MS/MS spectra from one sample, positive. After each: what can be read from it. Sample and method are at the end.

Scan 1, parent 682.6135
297.2433 | 138 <C18H33O3+>
369.3522 | 999 <C27H45+>
665.5892 | 111 <C45H77O3+ (NH3 lost)>
682.6168 | 218 <C45H80NO3+ precursor>
Annotation?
The ion is C45H80NO3+. Likely class: Steroids and steroid derivatives. Retention time: 9.6 min.

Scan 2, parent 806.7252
467.4095 | 52 <C29H55O4+>
495.4424 | 663 <C31H59O4+>
507.4414 | 78 <C32H59O4+>
509.4576 | 172 <C32H61O4+>
523.4744 | 470 <C33H63O4+>
533.4561 | 92 <C34H61O4+>
535.4732 | 51 <C34H63O4+>
547.4727 | 123 <C35H63O4+>
549.4899 | 88 <C35H65O4+>
551.5053 | 324 <C35H67O4+>
561.4880 | 119 <C36H65O4+>
589.5217 | 42 <C38H69O4+>
768.7110 | 95 <C47H94NO6+ (C3H2 lost)>
806.7271 | 999 <C50H96NO6+ precursor>
Which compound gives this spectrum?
[M+NH4]+ of TG 47:2, C50H92O6 (rule-based lipid annotation). Retention time: 10.0 min.

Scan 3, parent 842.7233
519.4438 | 41 <C33H59O4+>
543.4404 | 30 <C35H59O4+>
545.4570 | 303 <C35H61O4+>
547.4720 | 89 <C35H63O4+>
571.4728 | 83 <C37H63O4+>
573.4852 | 25 <C37H65O4+>
597.4879 | 26 <C39H65O4+>
599.5046 | 198 <C39H67O4+>
601.5200 | 18 <C39H69O4+>
807.6899 | 17 <C53H91O5+ (H2O + NH3 lost)>
816.7031 | 21 <C51H94NO6+ (C2H2 lost)>
825.6985 | 143 <C53H93O6+ (NH3 lost)>
837.6420 | 110
842.7233 | 999 <C53H96NO6+ precursor>
What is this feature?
Level 3: TG 50:5 | C53H92O6 | [M+NH4]+. Retention time: 9.7 min.

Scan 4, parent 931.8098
59.0620 | 47
545.4579 | 42 <C35H61O4+>
571.4734 | 50 <C37H63O4+>
575.5064 | 46 <C37H67O4+>
577.5201 | 235 <C37H69O4+>
591.5000 | 417 <C37H67O5+>
603.5314 | 138
617.5144 | 305 <C39H69O5+>
845.6667 | 39
873.7505 | 154 <C55H101O7+ (C2H6N2 lost)>
884.7509 | 78
890.7720 | 959 <C55H104NO7+ (C2H3N lost)>
931.8044 | 999 <C57H107N2O7+ precursor>
Which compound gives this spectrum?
The ion is C57H107N2O7+. Another ion of the same compound would help confirm this. Retention time: 9.5 min.

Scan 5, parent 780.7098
481.4260 | 196 <C30H57O4+>
493.4228 | 58 <C31H57O4+>
495.4417 | 76 <C31H59O4+>
507.4411 | 197 <C32H59O4+>
509.4570 | 69 <C32H61O4+>
521.4563 | 148 <C33H61O4+>
523.4710 | 93 <C33H63O4+>
535.4731 | 114 <C34H63O4+>
537.4893 | 42 <C34H65O4+>
549.4883 | 28 <C35H65O4+>
563.5039 | 132 <C36H67O4+>
577.5181 | 53 <C37H69O4+>
591.5361 | 37 <C38H71O4+>
780.7093 | 999 <C48H94NO6+ precursor>
Identity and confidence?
[M+NH4]+ of TG 45:1, C48H90O6 (rule-based lipid annotation). Only the total of carbons and double bonds is known. Retention time: 9.9 min.

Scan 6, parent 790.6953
263.2373 | 32 <C18H31O+>
491.4096 | 408 <C31H55O4+>
493.4244 | 598 <C31H57O4+>
495.4404 | 70 <C31H59O4+>
517.4256 | 104 <C33H57O4+>
519.4414 | 283 <C33H59O4+>
545.4576 | 202 <C35H61O4+>
547.4731 | 145 <C35H63O4+>
573.4880 | 305 <C37H65O4+>
575.5048 | 108 <C37H67O4+>
601.5193 | 399 <C39H69O4+>
769.6359 | 84
773.6679 | 160 <C49H89O6+ (NH3 lost)>
790.6921 | 999 <C49H92NO6+ precursor>
Annotation?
[M+NH4]+ of TG 46:3, C49H88O6 (rule-based lipid annotation). Retention time: 9.6 min.

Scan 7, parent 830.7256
519.4425 | 330 <C33H59O4+>
521.4583 | 501 <C33H61O4+>
533.4572 | 85 <C34H61O4+>
535.4734 | 99 <C34H63O4+>
545.4586 | 98 <C35H61O4+>
547.4732 | 335 <C35H63O4+>
559.4730 | 59 <C36H63O4+>
571.4728 | 47 <C37H63O4+>
573.4886 | 301 <C37H65O4+>
575.5048 | 122 <C37H67O4+>
601.5216 | 377 <C39H69O4+>
813.6977 | 60 <C52H93O6+ (NH3 lost)>
818.7273 | 111
830.7275 | 999 <C52H96NO6+ precursor>
What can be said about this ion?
The ion is C52H96NO6+. Likely class: Glycerolipids. Retention time: 9.8 min.

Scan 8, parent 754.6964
453.3892 | 33
467.4083 | 84 <C29H55O4+>
481.4254 | 360 <C30H57O4+>
495.4396 | 273 <C31H59O4+>
509.4563 | 243 <C32H61O4+>
523.4747 | 54 <C33H63O4+>
537.4872 | 226 <C34H65O4+>
551.5031 | 47 <C35H67O4+>
565.5170 | 62 <C36H69O4+>
754.6931 | 999 <C46H92NO6+ precursor>
What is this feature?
[M+NH4]+ of TG 43:0, C46H88O6 (rule-based lipid annotation). Retention time: 9.9 min.

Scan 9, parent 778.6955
467.4116 | 573 <C29H55O4+>
479.4106 | 80 <C30H55O4+>
481.4265 | 168 <C30H57O4+>
495.4438 | 590 <C31H59O4+>
505.4268 | 75 <C32H57O4+>
519.4414 | 76 <C33H59O4+>
521.4575 | 50 <C33H61O4+>
523.4750 | 540 <C33H63O4+>
551.5040 | 126 <C35H67O4+>
561.4875 | 85 <C36H65O4+>
575.5035 | 53 <C37H67O4+>
740.6802 | 168 <C45H90NO6+ (C3H2 lost)>
743.6218 | 64
778.6943 | 999 <C48H92NO6+ precursor>
What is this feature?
The ion is C48H92NO6+. Likely class: Glycerolipids. Retention time: 9.7 min.

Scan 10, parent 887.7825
263.2370 | 42 <C18H31O+>
573.4890 | 270 <C37H65O4+>
575.5051 | 999 <C37H67O4+>
577.5195 | 171 <C37H69O4+>
599.5051 | 686 <C39H67O4+>
601.5200 | 215 <C39H69O4+>
855.7493 | 118 <C54H99N2O5+ (CH4O lost)>
887.7861 | 280 <C55H103N2O6+ precursor>
Annotation?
The ion is C55H103N2O6+. Another ion of the same compound would help confirm this. Retention time: 10.2 min.

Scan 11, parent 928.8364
102.1277 | 65
601.5196 | 73 <C39H69O4+>
603.5358 | 999 <C39H71O4+>
615.4996 | 56 <C39H67O5+>
897.7570 | 163
914.7894 | 743
928.8295 | 313 <C59H110NO6+ precursor>
Which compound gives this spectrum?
C59H110NO6+; most likely C59H106O6 as [M+NH4]+. No structure assigned. Likely class: Glycerolipids. Retention time: 10.0 min.

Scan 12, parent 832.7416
521.4590 | 249 <C33H61O4+>
523.4744 | 58 <C33H63O4+>
535.4731 | 140 <C34H63O4+>
537.4890 | 103 <C34H65O4+>
547.4750 | 190 <C35H63O4+>
549.4911 | 208 <C35H65O4+>
559.4749 | 123 <C36H63O4+>
561.4902 | 77 <C36H65O4+>
573.4891 | 119 <C37H65O4+>
575.5059 | 308 <C37H67O4+>
577.5220 | 63 <C37H69O4+>
603.5375 | 108 <C39H71O4+>
815.7123 | 55 <C52H95O6+ (NH3 lost)>
832.7411 | 999 <C52H98NO6+ precursor>
Annotation?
[M+NH4]+ of TG 49:3, C52H94O6 (rule-based lipid annotation). Retention time: 10.0 min.

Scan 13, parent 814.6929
517.4267 | 118 <C33H57O4+>
519.4423 | 154 <C33H59O4+>
521.4586 | 53
543.4408 | 20 <C35H59O4+>
569.4565 | 19 <C37H61O4+>
597.4898 | 113 <C39H65O4+>
599.5056 | 43 <C39H67O4+>
750.6635 | 26 <C46H88NO6+ (C5H4 lost)>
753.6702 | 44 <C50H89O4+ (CH3NO2 lost)>
782.5690 | 23
782.6391 | 44
782.7173 | 40
797.6683 | 99 <C51H89O6+ (NH3 lost)>
814.6932 | 999 <C51H92NO6+ precursor>
Best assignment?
The ion is C51H92NO6+. Likely class: Glycerolipids. Retention time: 9.5 min.

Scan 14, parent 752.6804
453.3940 | 226 <C28H53O4+>
465.3929 | 45 <C29H53O4+>
467.4098 | 58 <C29H55O4+>
479.4099 | 223 <C30H55O4+>
481.4233 | 52 <C30H57O4+>
493.4240 | 138 <C31H57O4+>
495.4401 | 41 <C31H59O4+>
507.4352 | 74
535.4748 | 72 <C34H63O4+>
537.4860 | 30 <C34H65O4+>
549.4870 | 33 <C35H65O4+>
563.5048 | 129 <C36H67O4+>
577.5173 | 119 <C37H69O4+>
752.6787 | 999 <C46H90NO6+ precursor>
What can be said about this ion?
Lipid: TG 43:1 (C46H86O6, [M+NH4]+). Retention time: 9.6 min.

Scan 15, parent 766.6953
467.4083 | 878 <C29H55O4+>
493.4244 | 750 <C31H57O4+>
495.4403 | 466 <C31H59O4+>
521.4552 | 922 <C33H61O4+>
523.4724 | 178 <C33H63O4+>
549.4867 | 969 <C35H65O4+>
577.5190 | 444 <C37H69O4+>
749.6666 | 57 <C47H89O6+ (NH3 lost)>
766.6922 | 999 <C47H92NO6+ precursor>
Annotation?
Lipid: TG 44:1 (C47H88O6, [M+NH4]+). Retention time: 9.7 min.

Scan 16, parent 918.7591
337.2734 | 32 <C21H37O3+>
573.4890 | 135 <C37H65O4+>
597.4886 | 173 <C39H65O4+>
599.5038 | 171 <C39H67O4+>
601.5208 | 70
603.5371 | 49
619.5287 | 42 <C39H71O5+>
621.4885 | 117 <C41H65O4+>
623.5045 | 89 <C41H67O4+>
647.5047 | 41 <C43H67O4+>
897.7483 | 48
901.7333 | 146 <C59H97O6+ (NH3 lost)>
912.7695 | 95
918.7565 | 999 <C59H100NO6+ precursor>
Annotation?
The ion is C59H100NO6+. Likely class: Glycerolipids. Retention time: 9.8 min.

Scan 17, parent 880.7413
261.2226 | 60 <C18H29O+>
569.4598 | 46 <C37H61O4+>
571.4736 | 999 <C37H63O4+>
573.4894 | 949
595.4717 | 61 <C39H63O4+>
597.4901 | 796 <C39H65O4+>
599.5045 | 290 <C39H67O4+>
833.7012 | 60 <C55H93O5+ (CH5NO lost)>
851.7193 | 339
868.7438 | 497
880.7404 | 646 <C56H98NO6+ precursor>
Identity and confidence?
The ion is C56H98NO6+. Likely class: Glycerolipids. Retention time: 9.8 min.

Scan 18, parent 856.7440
559.4728 | 166 <C36H63O4+>
561.4887 | 142 <C36H65O4+>
597.4888 | 110 <C39H65O4+>
599.5040 | 126 <C39H67O4+>
823.6811 | 721
839.7141 | 118 <C54H95O6+ (NH3 lost)>
856.7391 | 999 <C54H98NO6+ precursor>
What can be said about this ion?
Lipid: TG 51:5 (C54H94O6, [M+NH4]+). Retention time: 9.9 min.

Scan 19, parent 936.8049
339.2888 | 50 <C21H39O3+>
615.4986 | 71 <C39H67O5+>
623.5030 | 52 <C41H67O4+>
625.5201 | 604 <C41H69O4+>
847.6813 | 999
857.7379 | 376 <C58H97O4+ (C2H9NO2 lost)>
901.7625 | 405 <C60H101O5+ (H2O + NH3 lost)>
919.7393 | 170
What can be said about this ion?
Level 3: TG 57:7 | C60H102O6 | [M+NH4]+. Retention time: 9.7 min.

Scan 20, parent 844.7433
261.2214 | 77 <C18H29O+>
263.2370 | 116 <C18H31O+>
545.4563 | 396 <C35H61O4+>
547.4717 | 999 <C35H63O4+>
549.4897 | 334 <C35H65O4+>
571.4730 | 226 <C37H63O4+>
573.4870 | 592 <C37H65O4+>
575.5038 | 103 <C37H67O4+>
599.5024 | 939 <C39H67O4+>
601.5164 | 272 <C39H69O4+>
809.7047 | 151 <C53H93O5+ (H2O + NH3 lost)>
827.7127 | 765 <C53H95O6+ (NH3 lost)>
842.0498 | 69
844.7402 | 683 <C53H98NO6+ precursor>
Annotation?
triacylglycerol; TG 50:4; C53H94O6; [M+NH4]+. Sum composition; the individual chains are not resolved. Retention time: 9.9 min.

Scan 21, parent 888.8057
88.1127 | 165
551.5049 | 148 <C35H67O4+>
575.5039 | 299 <C37H67O4+>
577.5203 | 999 <C37H69O4+>
589.4780 | 47 <C37H65O5+>
601.5204 | 204 <C39H69O4+>
603.5362 | 129 <C39H71O4+>
615.4971 | 49
856.7388 | 57
862.7308 | 313
871.7419 | 248
876.7108 | 398
Which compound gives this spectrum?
The ion is C56H106NO6+. Retention time: 9.9 min.

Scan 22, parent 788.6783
439.3780 | 44 <C27H51O4+>
440.3826 | 58
468.4127 | 56
489.3952 | 84 <C31H53O4+>
491.4106 | 107 <C31H55O4+>
493.4259 | 97 <C31H57O4+>
495.4415 | 61 <C31H59O4+>
496.4462 | 105
573.4873 | 45 <C37H65O4+>
599.5055 | 51 <C39H67O4+>
601.5204 | 107 <C39H69O4+>
713.6503 | 110
771.6487 | 65 <C49H87O6+ (NH3 lost)>
788.6771 | 999 <C49H90NO6+ precursor>
Best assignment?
The ion is C49H90NO6+. Likely class: Glycerolipids. Retention time: 9.4 min.

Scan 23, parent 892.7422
571.4750 | 22
573.4866 | 28 <C37H65O4+>
575.5050 | 35
576.5125 | 62 <C40H66NO+>
577.5198 | 46 <C37H69O4+>
593.5161 | 52
595.4742 | 160 <C39H63O4+>
597.4905 | 268 <C39H65O4+>
599.5050 | 90
619.5312 | 76
871.6879 | 92
875.7186 | 170
887.7597 | 101
892.7432 | 999 <C57H98NO6+ precursor>
Identity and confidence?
The ion is C57H98NO6+. Likely class: Glycerolipids. Retention time: 9.7 min.

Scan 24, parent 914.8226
88.1124 | 55
601.5184 | 73 <C39H69O4+>
603.5344 | 999 <C39H71O4+>
615.4982 | 64 <C39H67O5+>
875.7131 | 415
897.7554 | 217
Identity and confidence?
C58H108NO6+; most likely C58H104O6 as [M+NH4]+. No structure assigned. Likely class: Glycerolipids. Retention time: 10.0 min.

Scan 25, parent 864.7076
519.4420 | 103 <C33H59O4+>
545.4574 | 54 <C35H61O4+>
551.5057 | 166
565.4840 | 193 <C35H65O5+>
577.5196 | 109 <C37H69O4+>
591.5000 | 400
597.4879 | 57 <C39H65O4+>
814.6936 | 206 <C51H92NO6+ (C4H2 lost)>
819.6515 | 999 <C53H87O6+ (C2H7N lost)>
847.7341 | 121
Best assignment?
The ion is C55H94NO6+. Likely class: Glycerolipids. Retention time: 9.5 min.

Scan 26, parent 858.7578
547.4725 | 115 <C35H63O4+>
549.4872 | 138 <C35H65O4+>
559.4723 | 126 <C36H63O4+>
561.4874 | 365 <C36H65O4+>
563.5039 | 151 <C36H67O4+>
573.4882 | 170 <C37H65O4+>
575.5035 | 163 <C37H67O4+>
585.4881 | 82 <C38H65O4+>
587.5037 | 47 <C38H67O4+>
599.5037 | 245 <C39H67O4+>
601.5191 | 275 <C39H69O4+>
823.7178 | 25 <C54H95O5+ (H2O + NH3 lost)>
841.7316 | 161 <C54H97O6+ (NH3 lost)>
858.7559 | 999 <C54H100NO6+ precursor>
What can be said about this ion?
triacylglycerol; TG 51:4; C54H96O6; [M+NH4]+. Retention time: 10.1 min.

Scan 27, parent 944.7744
287.2367 | 15 <C20H31O+>
337.2744 | 28 <C21H37O3+>
339.2897 | 19 <C21H39O3+>
597.4871 | 21 <C39H65O4+>
599.5053 | 117
623.5051 | 228
625.5212 | 89
645.4895 | 27 <C43H65O4+>
647.5055 | 53 <C43H67O4+>
649.5196 | 23 <C43H69O4+>
885.6841 | 23
902.7289 | 61 <C58H96NO6+ (C3H6 lost)>
927.7498 | 91 <C61H99O6+ (NH3 lost)>
944.7728 | 999 <C61H102NO6+ precursor>
What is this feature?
The ion is C61H102NO6+. Likely class: Glycerolipids. Retention time: 9.9 min.

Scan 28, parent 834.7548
88.1129 | 41 <C5H14N+>
523.4721 | 224 <C33H63O4+>
575.5024 | 72 <C37H67O4+>
577.5161 | 79 <C37H69O4+>
795.6509 | 999
805.7039 | 365
817.6942 | 42
What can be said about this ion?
Level 3: TG 49:2 | C52H96O6 | [M+NH4]+. Retention time: 9.6 min.

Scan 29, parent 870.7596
261.2206 | 124 <C18H29O+>
263.2361 | 106 <C18H31O+>
337.2731 | 82 <C21H37O3+>
547.4715 | 53 <C35H63O4+>
571.4706 | 418 <C37H63O4+>
573.4853 | 999 <C37H65O4+>
575.4999 | 585 <C37H67O4+>
597.4857 | 524 <C39H65O4+>
599.5007 | 840 <C39H67O4+>
601.5142 | 228 <C39H69O4+>
835.7186 | 208 <C55H95O5+ (H2O + NH3 lost)>
853.7267 | 942 <C55H97O6+ (NH3 lost)>
867.9805 | 80
870.7540 | 863 <C55H100NO6+ precursor>
Best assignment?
triacylglycerol; TG 52:5; C55H96O6; [M+NH4]+. Retention time: 10.0 min.

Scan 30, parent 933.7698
59.0628 | 111
595.4723 | 110 <C39H63O4+>
597.4873 | 237
599.5039 | 64 <C39H67O4+>
605.5502 | 42
619.5297 | 54 <C39H71O5+>
822.6694 | 57 <C56H88NO3+>
875.7233 | 118 <C56H95N2O5+ (C3H6O lost)>
892.7371 | 746 <C57H98NO6+ (C2H3N lost)>
907.6632 | 90
907.7680 | 999
What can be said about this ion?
The ion is C59H101N2O6+. Another ion of the same compound would help confirm this. Retention time: 9.7 min.

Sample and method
Method: QTOF positive mode
Run type: pooled QC
Data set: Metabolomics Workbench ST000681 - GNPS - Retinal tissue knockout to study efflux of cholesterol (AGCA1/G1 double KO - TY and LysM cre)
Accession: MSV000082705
